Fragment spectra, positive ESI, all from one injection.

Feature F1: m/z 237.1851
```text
67.0547 , 5 [C5H7+]
81.0701 , 34 [C6H9+]
83.0857 , 8 [C6H11+]
93.0700 , 6 [C7H9+]
95.0855 , 100 [C7H11+]
107.0856 , 18 [C8H11+]
109.1013 , 79 [C8H13+]
121.1012 , 52 [C9H13+]
123.1165 , 30 [C9H15+]
135.1169 , 14 [C10H15+]
137.1322 , 18 [C10H17+]
177.1638 , 35 [C13H21+ (loss of C2H4O2)]
219.1754 , 6
237.1845 , 58 [C15H25O2+ precursor]
```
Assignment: Ion formula C15H25O2+; adduct and structure open. Confidence 1.00. Retention 3.5 min.

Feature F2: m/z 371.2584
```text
95.0856 , 14 [C7H11+]
119.0855 , 8 [C9H11+]
145.1011 , 10 [C11H13+]
157.1012 , 11 [C12H13+]
159.1171 , 14 [C12H15+]
175.1115 , 8 [C12H15O+]
197.1326 , 9 [C15H17+]
211.1481 , 11 [C16H19+]
225.1637 , 8 [C17H21+]
317.2253 , 8 [C24H29+ (loss of 3 H2O)]
335.2366 , 17 [C24H31O+ (loss of 2 H2O)]
353.2477 , 100 [C24H33O2+ (loss of H2O)]
354.2505 , 11
371.2592 , 73 [C24H35O3+ precursor]
```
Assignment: Ion formula C24H35O3+; adduct and structure open. Class: Steroids and steroid derivatives. Confidence 1.00. Retention 4.0 min.

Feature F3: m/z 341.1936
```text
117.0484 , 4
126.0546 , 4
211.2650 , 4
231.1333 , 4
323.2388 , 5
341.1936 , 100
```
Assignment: Unassigned. Retention 3.7 min.

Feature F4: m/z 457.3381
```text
72.0810 , 27 [C4H10N+]
75.8906 , 5
82.8761 , 5
84.0808 , 6 [C5H10N+]
86.0965 , 100 [C5H12N+]
86.8890 , 5
96.8963 , 6
119.0853 , 6 [C9H11+]
128.1439 , 6 [C8H18N+]
147.1165 , 6 [C11H15+]
185.1647 , 44 [C10H21N2O+]
213.1593 , 42 [C11H21N2O2+]
245.1857 , 12 [C12H25N2O3+]
352.0338 , 7
```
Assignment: C23H45N4O5+; most likely C23H44N4O5 as [M+H]+. No structure assigned. Confidence 0.95. Retention 3.5 min.

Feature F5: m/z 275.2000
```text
69.0704 , 8 [C5H9+]
91.0541 , 9 [C7H7+]
95.0854 , 8 [C7H11+]
105.0695 , 12 [C8H9+]
107.0853 , 8 [C8H11+]
119.0855 , 25 [C9H11+]
133.1016 , 14 [C10H13+]
147.1167 , 15 [C11H15+]
183.1169 , 10
202.1236 , 8
257.1905 , 12 [C18H25O+ (loss of H2O)]
275.2003 , 100 [C18H27O2+ precursor]
```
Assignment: Best ion formula, uncertain: C18H27O2+. Possibly formed in the source. Confidence 0.86. Retention 3.7 min.

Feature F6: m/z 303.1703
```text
124.0757 , 25 [C7H10NO+]
138.0910 , 10 [C8H12NO+]
180.1019 , 100 [C10H14NO2+]
181.1052 , 4
257.1281 , 3
303.1667 , 4 [C17H23N2O3+ precursor]
```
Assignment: Best ion formula, uncertain: C17H23N2O3+. Confidence 0.53. Retention 3.5 min.

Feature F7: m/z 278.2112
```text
55.0547 , 7 [C4H7+]
83.0492 , 5 [C5H7O+]
101.0597 , 12 [C5H9O2+]
178.1590 , 47 [C12H20N+]
179.1623 , 4
278.2112 , 100 [C17H28NO2+ precursor]
```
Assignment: Ion formula C17H28NO2+; adduct and structure open. Confidence 1.00. Retention 3.5 min.

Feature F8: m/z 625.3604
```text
83.0859 , 6 [C6H11+]
126.0914 , 5 [C7H12NO+]
245.1286 , 5 [C14H17N2O2+]
271.1447 , 5 [C16H19N2O2+]
285.1620 , 6
289.1543 , 7 [C16H21N2O3+]
301.1552 , 35 [C17H21N2O3+]
329.1486 , 14 [C18H21N2O4+]
343.1661 , 24 [C19H23N2O4+]
344.1733 , 100 [C19H24N2O4+•]
345.1777 , 7
468.2499 , 74 [C26H34N3O5+]
469.2544 , 18
593.3312 , 34
```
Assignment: C34H49N4O7+; most likely C34H48N4O7 as [M+H]+. No structure assigned. Class: Tetrapyrroles and derivatives. Confidence 0.97. Retention 3.8 min.

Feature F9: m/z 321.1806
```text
55.0547 , 9 [C4H7+]
83.0857 , 22 [C6H11+]
108.0807 , 63 [C7H10N+]
126.0913 , 45 [C7H12NO+]
136.0757 , 18 [C8H10NO+]
150.0914 , 83 [C9H12NO+]
168.1019 , 100 [C9H14NO2+]
178.0863 , 51 [C10H12NO2+]
196.0970 , 22 [C10H14NO3+]
233.1646 , 8 [C14H21N2O+ (loss of C3H4O3)]
275.1752 , 30 [C16H23N2O2+ (loss of CH2O2)]
293.1855 , 6 [C16H25N2O3+ (loss of CO)]
303.1702 , 25 [C17H23N2O3+ (loss of H2O)]
321.1799 , 7 [C17H25N2O4+ precursor]
```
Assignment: C17H25N2O4+; most likely C17H24N2O4 as [M+H]+. No structure assigned. Confidence 0.92. Retention 3.6 min.

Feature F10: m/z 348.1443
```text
221.0954 , 7 [C16H13O+]
225.0909 , 5 [C15H13O2+]
249.0910 , 12 [C17H13O2+ (loss of CH9NO4)]
267.1015 , 30 [C17H15O3+ (loss of CH7NO3)]
268.1038 , 3
277.0860 , 4 [C18H13O3+ (loss of H9NO3)]
295.0961 , 100 [C18H15O4+ (loss of 2 H2O + NH3)]
296.0994 , 8
313.1062 , 7 [C18H17O5+ (loss of H2O + NH3)]
348.1406 , 3 [C18H22NO6+ precursor]
```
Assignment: Ion formula C18H22NO6+; adduct and structure open. Confidence 0.99. Retention 3.4 min.

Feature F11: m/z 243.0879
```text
172.0868 , 18 [C10H10N3+ (loss of C2HNO2)]
174.1024 , 1
190.0977 , 1
198.0663 , 3 [C11H8N3O+ (loss of CH3NO)]
200.0815 , 4 [C11H10N3O+ (loss of HNCO)]
216.0769 , 17 [C11H10N3O2+ (loss of HCN)]
217.0807 , 1
218.0922 , 1
243.0876 , 100 [C12H11N4O2+ precursor]
```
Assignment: lumichrome, C12H10N4O2, [M+H]+, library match (level 2). SMILES Cc1cc2nc3[nH]c(=O)[nH]c(=O)c3nc2cc1C. Class: Pteridines and derivatives. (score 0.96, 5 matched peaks). Retention 3.2 min.

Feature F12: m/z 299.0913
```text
67.9791 , 3
84.0809 , 4
105.0702 , 3 [C8H9+]
108.9733 , 3
127.8410 , 3
211.0756 , 5 [C14H11O2+ (loss of C3H4O3)]
225.0912 , 20 [C15H13O2+ (loss of C2H2O3)]
253.0858 , 81 [C16H13O3+ (loss of CH2O2)]
254.0899 , 4
257.0807 , 46 [C15H13O4+ (loss of C2H2O)]
258.0829 , 4
271.0964 , 7 [C16H15O4+ (loss of CO)]
299.0910 , 100 [C17H15O5+ precursor]
```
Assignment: Ion formula C17H15O5+; adduct and structure open. Confidence 1.00. Retention 3.2 min.

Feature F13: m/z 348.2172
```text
55.0547 , 8 [C4H7+]
83.0492 , 4 [C5H7O+]
101.0596 , 10 [C5H9O2+]
118.0647 , 2
119.0853 , 1
202.1593 , 4 [C14H20N+]
230.1541 , 42 [C15H20NO+]
231.1580 , 2
248.1642 , 9 [C15H22NO2+]
331.2257 , 4
348.2170 , 100 [C20H30NO4+ precursor]
```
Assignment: Best ion formula, uncertain: C20H30NO4+. Confidence 0.89. Retention 3.5 min.

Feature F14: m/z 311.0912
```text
107.0487 , 7 [C7H7O+]
145.0646 , 4 [C10H9O+]
210.0676 , 4
211.0755 , 11 [C14H11O2+]
219.0807 , 5 [C16H11O+ (loss of C2H4O4)]
231.0804 , 4
237.0918 , 7 [C16H13O2+ (loss of C2H2O3)]
247.0754 , 100 [C17H11O2+ (loss of CH2O2 + H2O)]
248.0787 , 10
265.0852 , 16 [C17H13O3+ (loss of CH2O2)]
293.0803 , 3
311.0909 , 86 [C18H15O5+ precursor]
```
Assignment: C18H15O5+; most likely C18H14O5 as [M+H]+. No structure assigned. Confidence 0.97. Retention 3.2 min.

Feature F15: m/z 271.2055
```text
81.0698 , 8 [C6H9+]
93.0699 , 7 [C7H9+]
95.0855 , 9 [C7H11+]
107.0858 , 8 [C8H11+]
133.1010 , 8 [C10H13+]
145.1008 , 8 [C11H13+]
159.1171 , 9 [C12H15+]
161.0959 , 10 [C11H13O+]
161.1328 , 8 [C12H17+]
183.1173 , 8 [C14H15+ (loss of C5H12O)]
197.1319 , 7 [C15H17+ (loss of C4H10O)]
211.1489 , 7 [C16H19+ (loss of C3H8O)]
253.1957 , 45 [C19H25+ (loss of H2O)]
271.2057 , 100 [C19H27O+ precursor]
```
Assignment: Ion formula C19H27O+; adduct and structure open. Class: Steroids and steroid derivatives. Confidence 1.00. Retention 3.5 min.
Structure candidates, most likely first: CC12CCC3C(CCC4CC(O)CCC43C)C1C=CC2=O as [M+H-H2O]+: 19%; CC12CCC3C(CCC4=CCCCC43C)C1CC(O)C2=O as [M+H-H2O]+: 8%; CC12CCC3C(CCC4CC=CCC43C)C1C=CC2=O as [M+H]+: 7%; other: 66%

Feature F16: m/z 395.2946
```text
81.0699 , 8 [C6H9+]
86.0962 , 6
109.1013 , 20 [C8H13+]
145.1009 , 11 [C11H13+]
157.1014 , 6 [C12H13+]
159.1161 , 7 [C12H15+]
223.1495 , 8
225.1660 , 7
249.1629 , 7 [C19H21+]
251.1790 , 20 [C19H23+]
307.0120 , 6
359.2755 , 7
377.2840 , 39 [C27H37O+ (loss of H2O)]
395.2943 , 100 [C27H39O2+ precursor]
```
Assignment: Formula only (level 4): ion C27H39O2+; adduct uncertain. Retention 3.4 min.

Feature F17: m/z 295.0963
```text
107.0492 , 2 [C7H7O+]
207.0802 , 2 [C15H11O+ (loss of C3H4O3)]
211.0748 , 2 [C14H11O2+ (loss of C4H4O2)]
221.0963 , 10 [C16H13O+ (loss of C2H2O3)]
225.0911 , 13 [C15H13O2+ (loss of C3H2O2)]
239.1067 , 2 [C16H15O2+ (loss of C2O2)]
249.0910 , 17 [C17H13O2+ (loss of CH2O2)]
250.0943 , 1
253.0858 , 17 [C16H13O3+ (loss of C2H2O)]
254.0887 , 1
267.1014 , 37 [C17H15O3+ (loss of CO)]
268.1049 , 4
277.0855 , 7 [C18H13O3+ (loss of H2O)]
295.0962 , 100 [C18H15O4+ precursor]
```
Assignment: Ion formula C18H15O4+; adduct and structure open. Confidence 1.00. Retention 3.4 min.

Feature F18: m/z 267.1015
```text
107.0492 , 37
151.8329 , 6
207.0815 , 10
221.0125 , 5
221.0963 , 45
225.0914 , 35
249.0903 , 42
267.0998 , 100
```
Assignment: Not annotated. Retention 3.4 min.

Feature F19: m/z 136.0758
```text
53.0390 , 3 [C4H5+ (loss of C4H5NO)]
67.0545 , 3 [C5H7+ (loss of C3H3NO)]
79.0542 , 2 [C6H7+ (loss of C2H3NO)]
81.0698 , 9 [C6H9+ (loss of C2HNO)]
91.0542 , 20 [C7H7+ (loss of CH3NO)]
93.0579 , 2
93.0701 , 15 [C7H9+ (loss of HNCO)]
95.0490 , 3 [C6H7O+ (loss of C2H3N)]
95.0855 , 2
107.0854 , 7
108.0813 , 4 [C7H10N+ (loss of CO)]
109.0648 , 7 [C7H9O+ (loss of HCN)]
126.0548 , 7
136.0757 , 100 [C8H10NO+ precursor]
```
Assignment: Ion formula C8H10NO+; adduct and structure open. Confidence 1.00. Retention 3.3 min.

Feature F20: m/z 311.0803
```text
68.0498 , 6
92.0495 , 6 [C6H6N+]
108.0444 , 37 [C6H6NO+]
154.0610 , 4 [C6H8N3O2+]
155.0689 , 6
156.0114 , 70 [C6H6NO2S+]
156.0768 , 86 [C6H10N3O2+]
157.0152 , 3
157.0807 , 4
173.0583 , 4
218.0232 , 13 [C6H8N3O4S+ (loss of C6H7N)]
230.0798 , 3
245.1032 , 17 [C12H13N4O2+ (loss of H2O2S)]
311.0804 , 100 [C12H15N4O4S+ precursor]
```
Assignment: Sulfadimethoxine, C12H14N4O4S, [M+H]+, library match (level 2). SMILES COc1cc(NS(=O)(=O)c2ccc(N)cc2)nc(OC)n1 Ambiguous: Sulfadoxine (COc1ncnc(NS(=O)(=O)c2ccc(N)cc2)c1OC) fits too. Belongs to Benzenoids > Benzene and substituted derivatives. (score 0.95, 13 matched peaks). Retention 3.6 min.

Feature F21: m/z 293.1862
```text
81.0700 , 8 [C6H9+]
83.0858 , 3
95.0852 , 6 [C7H11+]
108.0808 , 37 [C7H10N+]
109.0649 , 9 [C7H9O+]
119.0857 , 3
126.0914 , 3
150.0913 , 17 [C9H12NO+]
151.1116 , 6 [C10H15O+]
168.1019 , 100 [C9H14NO2+]
275.2015 , 5
```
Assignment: Ion formula C16H25N2O3+; adduct and structure open. Confidence 0.98. Retention 3.7 min.

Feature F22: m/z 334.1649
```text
100.0173 , 5
106.1276 , 4
107.0492 , 27 [C7H7O+]
126.0542 , 4
133.0647 , 54 [C9H9O+]
145.0651 , 7 [C10H9O+]
174.0870 , 4
187.0754 , 22 [C12H11O2+]
205.0855 , 18 [C12H13O3+]
231.0388 , 4
263.1062 , 20 [C18H15O2+ (loss of H9NO3)]
281.1172 , 100 [C18H17O3+ (loss of 2 H2O + NH3)]
282.1212 , 9
299.1621 , 5
```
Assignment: C18H24NO5+; most likely C18H20O5 as [M+NH4]+. No structure assigned. Confidence 0.96. Retention 3.3 min.

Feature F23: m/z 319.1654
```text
50.0457 , 3
148.0757 , 86 [C9H10NO+]
166.0865 , 100 [C9H12NO2+]
167.0897 , 5
194.0812 , 63 [C10H12NO3+]
242.2143 , 5
273.1602 , 23 [C16H21N2O2+ (loss of CH2O2)]
```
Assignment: C17H23N2O4+; most likely C17H22N2O4 as [M+H]+. No structure assigned. Confidence 0.95. Retention 3.6 min.

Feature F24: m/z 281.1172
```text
107.0491 , 81 [C7H7O+]
108.0524 , 3
133.0648 , 25 [C9H9O+]
145.0648 , 18 [C10H9O+]
159.0807 , 4 [C11H11O+]
161.0597 , 19 [C10H9O2+]
187.0754 , 31 [C12H11O2+ (loss of C6H6O)]
221.0963 , 3
235.1114 , 3
239.1067 , 9 [C16H15O2+ (loss of C2H2O)]
263.1066 , 34 [C18H15O2+ (loss of H2O)]
264.1102 , 3
281.1170 , 100 [C18H17O3+ precursor]
```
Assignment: Ion formula C18H17O3+; adduct and structure open. Confidence 1.00. Retention 3.3 min.

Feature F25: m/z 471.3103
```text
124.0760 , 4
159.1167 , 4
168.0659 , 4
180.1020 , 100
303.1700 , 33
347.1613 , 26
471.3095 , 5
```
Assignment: Not annotated. Retention 3.7 min.

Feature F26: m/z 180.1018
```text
56.9653 , 10
97.9914 , 5
107.0730 , 1
116.0018 , 3
116.9720 , 2
120.0808 , 16 [C8H10N+ (loss of C2H4O2)]
121.0889 , 8 [C8H11N+•]
134.0126 , 1
134.0966 , 1 [C9H12N+ (loss of CH2O2)]
138.0915 , 2 [C8H12NO+ (loss of C2H2O)]
140.0682 , 1
162.0914 , 7 [C10H12NO+ (loss of H2O)]
163.0954 , 1
180.1020 , 100 [C10H14NO2+ precursor]
```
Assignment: Ion formula C10H14NO2+; adduct and structure open. Confidence 0.99. Retention 3.9 min.

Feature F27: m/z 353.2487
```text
81.0702 , 5 [C6H9+]
93.0699 , 6 [C7H9+]
95.0856 , 6 [C7H11+]
107.0856 , 5 [C8H11+]
123.0802 , 5 [C8H11O+]
126.0915 , 5
157.1013 , 16 [C12H13+]
159.1175 , 14 [C12H15+]
197.1323 , 6 [C15H17+]
211.1468 , 8
271.1713 , 6
293.2261 , 5 [C22H29+ (loss of C2H4O2)]
335.2375 , 28 [C24H31O+ (loss of H2O)]
353.2481 , 100 [C24H33O2+ precursor]
```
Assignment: Ion formula C24H33O2+; adduct and structure open. Class: Steroids and steroid derivatives. Confidence 0.99. Retention 3.9 min.

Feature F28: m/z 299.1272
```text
107.0491 , 76 [C7H7O+ (piece *Cc1cccc(O)c1)]
121.0650 , 3 [C8H9O+]
133.0648 , 100 [C9H9O+]
134.0682 , 8
145.0648 , 3 [C10H9O+]
149.0596 , 8 [C9H9O2+]
159.0808 , 3 [C11H11O+]
235.1126 , 8 [C17H15O+ (loss of CH2O2 + H2O)]
245.0953 , 3 [C18H13O+ (loss of 3 H2O)]
263.1067 , 21 [C18H15O2+ (loss of 2 H2O)]
281.1178 , 16 [C18H17O3+ (loss of H2O)]
```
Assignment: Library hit: Enterolactone; C18H18O4; [M+H]+; C1(Cc2cccc(O)c2)C(=O)OCC1Cc1cccc(O)c1. Class: Furanoid lignans. Retention 3.6 min.

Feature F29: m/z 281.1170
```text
105.0699 , 4 [C8H9+]
107.0492 , 8 [C7H7O+]
133.0647 , 100 [C9H9O+]
149.0597 , 9 [C9H9O2+]
245.0956 , 7 [C18H13O+ (loss of 2 H2O)]
263.1062 , 20 [C18H15O2+ (loss of H2O)]
281.1162 , 22 [C18H17O3+ precursor]
```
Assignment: Ion formula C18H17O3+; adduct and structure open. Class: Furanoid lignans. Confidence 0.98. Retention 3.6 min.

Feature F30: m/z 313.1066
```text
107.0491 , 12 [C7H7O+]
207.0804 , 5 [C15H11O+]
221.0961 , 13 [C16H13O+ (loss of C2H4O4)]
225.0910 , 17 [C15H13O2+ (loss of C3H4O3)]
249.0908 , 26 [C17H13O2+ (loss of CH2O2 + H2O)]
253.0857 , 31 [C16H13O3+ (loss of C2H4O2)]
267.1012 , 49 [C17H15O3+ (loss of CH2O2)]
268.1045 , 7
277.0855 , 15 [C18H13O3+ (loss of 2 H2O)]
295.0960 , 100 [C18H15O4+ (loss of H2O)]
296.0992 , 13
313.1064 , 37 [C18H17O5+ precursor]
```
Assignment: C18H17O5+; most likely C18H16O5 as [M+H]+. No structure assigned. Confidence 0.90. Retention 3.4 min.

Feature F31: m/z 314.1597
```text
55.0549 , 15 [C4H7+]
83.0857 , 35 [C6H11+]
126.0914 , 100 [C7H12NO+]
147.1134 , 3
196.1333 , 4 [C11H18NO2+]
236.1289 , 14 [C13H18NO3+ (loss of C2H6O3)]
278.1389 , 13 [C15H20NO4+ (loss of 2 H2O)]
296.1506 , 6
297.0764 , 4
314.1602 , 6 [C15H24NO6+ precursor]
```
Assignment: Ion formula C15H24NO6+; adduct and structure open. Class: Carboxylic acids and derivatives. Confidence 0.97. Retention 3.3 min.

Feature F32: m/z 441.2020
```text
145.0285 , 20 [C9H5O2+]
177.0546 , 100 [C10H9O3+ feruloyl acylium]
178.0588 , 4
265.1549 , 19 [C14H21N2O3+ (piece *NCCCCNC(=O)C=Cc1ccc(O)c(OC)c1)]
```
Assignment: Putatively Diferuloyl putrescine (C24H28N2O6, [M+H]+): COc1cc(C=CC(=O)NCCCCNC(=O)C=Cc2ccc(O)c(OC)c2)ccc1O. Compound class: Benzenoids / Phenols. Retention 3.8 min.

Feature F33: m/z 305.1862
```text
95.0856 , 6 [C7H11+]
108.0808 , 6 [C7H10N+]
120.0809 , 3
124.0758 , 5 [C7H10NO+]
138.0914 , 14 [C8H12NO+]
166.0864 , 20 [C9H12NO2+]
168.1019 , 4
180.1019 , 100 [C10H14NO2+]
181.1050 , 6
245.1646 , 12 [C15H21N2O+ (loss of C2H4O2)]
305.1857 , 7 [C17H25N2O3+ precursor]
```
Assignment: Ion formula C17H25N2O3+; adduct and structure open. Confidence 0.98. Retention 3.4 min.

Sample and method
Sample origin: Rattus
Acquired on: Q Exactive
Preparation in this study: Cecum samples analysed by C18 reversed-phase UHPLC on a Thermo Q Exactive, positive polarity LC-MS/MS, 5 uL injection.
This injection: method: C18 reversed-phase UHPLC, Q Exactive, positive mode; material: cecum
Study: SEED - Rat Cecum
Tags: SEED, CMI, rat, cecum
Accession: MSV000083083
